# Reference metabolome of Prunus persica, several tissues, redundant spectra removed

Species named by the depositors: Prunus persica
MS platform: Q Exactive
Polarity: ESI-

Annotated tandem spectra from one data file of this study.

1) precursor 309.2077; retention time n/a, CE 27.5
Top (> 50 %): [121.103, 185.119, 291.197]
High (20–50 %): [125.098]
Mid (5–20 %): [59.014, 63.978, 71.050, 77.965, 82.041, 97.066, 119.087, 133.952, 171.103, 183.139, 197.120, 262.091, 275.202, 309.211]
The ion is C18H29O4-. Likely class: Fatty Acyls.
Peaks:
- 309.211 precursor
- 291.197 C18H27O3- (loss of H2O)
- 185.119 C10H17O3- (loss of C8H12O)
- 183.139 C11H19O2- (loss of C7H10O2)
- 171.103 C9H15O3- (loss of C9H14O)
- 125.098 C8H13O- (loss of C10H16O3)
- 121.103 C9H13- (loss of C9H16O4)
- 119.087 C9H11- (loss of C9H18O4)
- 97.066 C6H9O-
- 71.050 C4H7O-
- 59.014 C2H3O2-

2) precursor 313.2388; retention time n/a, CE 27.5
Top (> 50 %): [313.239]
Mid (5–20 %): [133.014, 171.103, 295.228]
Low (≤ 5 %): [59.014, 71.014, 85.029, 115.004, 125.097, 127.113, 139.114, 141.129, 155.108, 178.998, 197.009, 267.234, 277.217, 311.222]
The ion is C18H33O4-. Likely class: Fatty Acyls.
Peaks:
- 313.239 precursor
- 295.228 C18H31O3- (loss of H2O)
- 277.217 C18H29O2- (loss of 2 H2O)
- 267.234 C17H31O2- (loss of CH2O2)
- 171.103 C9H15O3- (loss of C9H18O)
- 155.108 C9H15O2- (loss of C9H18O2)
- 141.129 C9H17O- (loss of C9H16O3)
- 139.114 C9H15O- (loss of C9H18O3)
- 127.113 C8H15O- (loss of C10H18O3)
- 125.097 C8H13O- (loss of C10H20O3)
- 115.004 C4H3O4- (loss of C14H30)
- 85.029 C4H5O2-
- 71.014 C3H3O2-
- 59.014 C2H3O2-

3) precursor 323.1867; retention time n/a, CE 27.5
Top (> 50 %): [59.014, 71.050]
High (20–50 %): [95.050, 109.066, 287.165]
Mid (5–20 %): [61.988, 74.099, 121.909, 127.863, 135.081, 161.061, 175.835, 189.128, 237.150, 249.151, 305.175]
The ion is C18H27O5-. Likely class: Fatty Acyls.
Peaks:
- 305.175 C18H25O4- (loss of H2O)
- 287.165 C18H23O3- (loss of 2 H2O)
- 249.151 C15H21O3- (loss of C3H6O2)
- 237.150 C14H21O3- (loss of C4H6O2)
- 189.128 C13H17O- (loss of C5H10O4)
- 161.061 C10H9O2- (loss of C8H18O3)
- 135.081 C9H11O- (loss of C9H16O4)
- 109.066 C7H9O-
- 95.050 C6H7O-
- 71.050 C4H7O-
- 59.014 C2H3O2-

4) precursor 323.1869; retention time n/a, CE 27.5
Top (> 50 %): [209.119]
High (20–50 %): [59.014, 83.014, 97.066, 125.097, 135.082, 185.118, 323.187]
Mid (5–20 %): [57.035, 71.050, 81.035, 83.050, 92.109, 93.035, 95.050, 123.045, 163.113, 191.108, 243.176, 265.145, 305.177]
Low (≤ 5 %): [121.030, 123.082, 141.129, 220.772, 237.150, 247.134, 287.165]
Ion C18H27O5-, likely [M-H]- of C18H28O5; structure open.
Peaks:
- 323.187 precursor
- 305.177 C18H25O4- (loss of H2O)
- 287.165 C18H23O3- (loss of 2 H2O)
- 265.145 C15H21O4- (loss of C3H6O)
- 247.134 C15H19O3- (loss of C3H8O2)
- 243.176 C17H23O- (loss of CH4O4)
- 237.150 C14H21O3- (loss of C4H6O2)
- 209.119 C12H17O3- (loss of C6H10O2)
- 191.108 C12H15O2- (loss of C6H12O3)
- 185.118 C10H17O3- (loss of C8H10O2)
- 163.113 C11H15O- (loss of C7H12O4)
- 141.129 C9H17O- (loss of C9H10O4)
- 135.082 C9H11O- (loss of C9H16O4)
- 125.097 C8H13O- (loss of C10H14O4)
- 123.082 C8H11O-
- 123.045 C7H7O2-
- 121.030 C7H5O2-
- 97.066 C6H9O-
- 95.050 C6H7O-
- 93.035 C6H5O-
- 83.050 C5H7O-
- 83.014 C4H3O2-
- 81.035 C5H5O-
- 71.050 C4H7O-
- 59.014 C2H3O2-
- 57.035 C3H5O-

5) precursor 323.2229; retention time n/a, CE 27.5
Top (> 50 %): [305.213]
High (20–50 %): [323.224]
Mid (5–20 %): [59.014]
Ion C19H31O4-, likely [M-H]- of C19H32O4; structure open.
Peaks:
- 323.224 precursor
- 305.213 C19H29O3- (loss of H2O)
- 59.014 C2H3O2-
